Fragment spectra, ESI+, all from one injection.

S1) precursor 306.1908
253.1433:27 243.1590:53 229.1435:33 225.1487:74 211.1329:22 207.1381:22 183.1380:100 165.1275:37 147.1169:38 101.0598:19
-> Likely formula C14H24O6 ([M+NH4]+, ion C14H28NO6+). RT = 180 s.
Annotated peaks: 253.1433 C14H21O4+ (loss of 2 H2O + NH3) | 243.1590 C13H23O4+ (loss of CH5NO2) | 229.1435 C12H21O4+ (loss of C2H7NO2) | 225.1487 C13H21O3+ (loss of CH7NO3) | 211.1329 C12H19O3+ (loss of C2H9NO3) | 207.1381 C13H19O2+ (loss of CH9NO4) | 183.1380 C11H19O2+ (loss of C3H9NO4) | 165.1275 C11H17O+ (loss of C3H11NO5) | 147.1169 C11H15+ (loss of C3H13NO6) | 101.0598 C5H9O2+

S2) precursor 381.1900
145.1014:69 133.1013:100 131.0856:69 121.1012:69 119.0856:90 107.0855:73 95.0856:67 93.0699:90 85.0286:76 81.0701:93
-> Likely formula C20H28O7 ([M+H]+, ion C20H29O7+). RT = 217 s.
Annotated peaks: 145.1014 C11H13+ | 133.1013 C10H13+ | 131.0856 C10H11+ | 121.1012 C9H13+ | 119.0856 C9H11+ | 107.0855 C8H11+ | 95.0856 C7H11+ | 93.0699 C7H9+ | 85.0286 C4H5O2+ | 81.0701 C6H9+

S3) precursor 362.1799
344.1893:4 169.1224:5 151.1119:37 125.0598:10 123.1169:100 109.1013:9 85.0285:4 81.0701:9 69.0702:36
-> Likely formula C16H24O8 ([M+NH4]+, ion C16H28NO8+). RT = 213 s.
Annotated peaks: 169.1224 C10H17O2+ (loss of C6H11NO6) | 151.1119 C10H15O+ | 125.0598 C7H9O2+ | 123.1169 C9H15+ | 109.1013 C8H13+ | 85.0285 C4H5O2+ | 81.0701 C6H9+ | 69.0702 C5H9+
Chance of each structure for C16H24O8 [M+NH4]+: CC(C)=CCCC(C)=CC(=O)OC1OC(C(=O)O)C(O)C(O)C1O (in silico), p=0.09 | CC(C)=CC1C(C(=O)OC2OC(C(=O)O)C(O)C(O)C2O)C1(C)C, p=0.03 | none of these, p=0.88

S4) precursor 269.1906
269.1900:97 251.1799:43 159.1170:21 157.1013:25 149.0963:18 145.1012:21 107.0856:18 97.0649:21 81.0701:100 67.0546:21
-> Level 3: related to the [M+H-H2O]+ ion of Dehydroepiandrosterone, CC12CCC3C(CC=C4CC(O)CCC43C)C1CCC2=O, with -H2 (-2.0157 Da). That gives C19H25O+. The formula is firmer than the structure. RT = 186 s.
Annotated peaks: 269.1900 precursor | 251.1799 C19H23+ (loss of H2O) | 159.1170 C12H15+ (loss of C7H10O) | 157.1013 C12H13+ (loss of C7H12O) | 145.1012 C11H13+ (loss of C8H12O) | 107.0856 C8H11+ (loss of C11H14O) | 97.0649 C6H9O+ (loss of C13H16) | 81.0701 C6H9+ (loss of C13H16O) | 67.0546 C5H7+

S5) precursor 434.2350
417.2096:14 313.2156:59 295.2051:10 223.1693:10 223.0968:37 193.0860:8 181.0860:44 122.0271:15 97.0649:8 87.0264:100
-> Likely formula C24H35NO4S ([M+H]+, ion C24H36NO4S+). RT = 196 s.
Annotated peaks: 417.2096 C24H33O4S+ (loss of NH3) | 313.2156 C21H29O2+ (loss of C3H7NO2S) | 295.2051 C21H27O+ (loss of C3H9NO3S) | 223.1693 C14H23O2+ | 223.0968 C12H15O4+ | 193.0860 C11H13O3+ | 181.0860 C10H13O3+ | 122.0271 C3H8NO2S+ | 97.0649 C6H9O+ | 87.0264 C4H7S+
Chance of each structure for C24H35NO4S [M+H]+: CC(=O)C1C(SCC(N)C(=O)O)CC2C3CCC4=CC(=O)CCC4(C)C3CCC21C, p=0.08 | CC(=O)C1CCC2C3CCC4=CC(=O)CC(SCC(N)C(=O)O)C4(C)C3CCC12C (in silico), p=0.03 | none of these, p=0.89

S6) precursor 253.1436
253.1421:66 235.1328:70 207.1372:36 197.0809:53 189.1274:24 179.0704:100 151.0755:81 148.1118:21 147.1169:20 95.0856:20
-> No annotation. RT = 189 s

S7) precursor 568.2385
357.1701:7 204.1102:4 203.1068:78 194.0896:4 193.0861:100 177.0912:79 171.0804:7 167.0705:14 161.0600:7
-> Likely formula C27H34O12 ([M+NH4]+, ion C27H38NO12+). RT = 191 s.
Annotated peaks: 357.1701 C21H25O5+ | 203.1068 C13H15O2+ | 193.0861 C11H13O3+ | 177.0912 C11H13O2+ | 171.0804 C12H11O+ | 167.0705 C9H11O3+ | 161.0600 C10H9O2+

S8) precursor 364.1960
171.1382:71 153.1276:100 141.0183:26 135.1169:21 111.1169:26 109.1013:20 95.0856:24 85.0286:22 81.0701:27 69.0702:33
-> Likely formula C16H26O8 ([M+NH4]+, ion C16H30NO8+). RT = 222 s.
Annotated peaks: 171.1382 C10H19O2+ (loss of C6H11NO6) | 153.1276 C10H17O+ | 141.0183 C6H5O4+ | 135.1169 C10H15+ | 111.1169 C8H15+ | 109.1013 C8H13+ | 95.0856 C7H11+ | 85.0286 C4H5O2+ | 81.0701 C6H9+ | 69.0702 C5H9+

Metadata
Sample origin: Homo sapiens
Acquired on: Q Exactive
Run details: method: C18 positive ESI, Q Exactive; extract: methanol; clinical group: healthy; material: urine
Project: Amerindians UrbanizationGradient
Keywords: feces, urine, skin, urban
MassIVE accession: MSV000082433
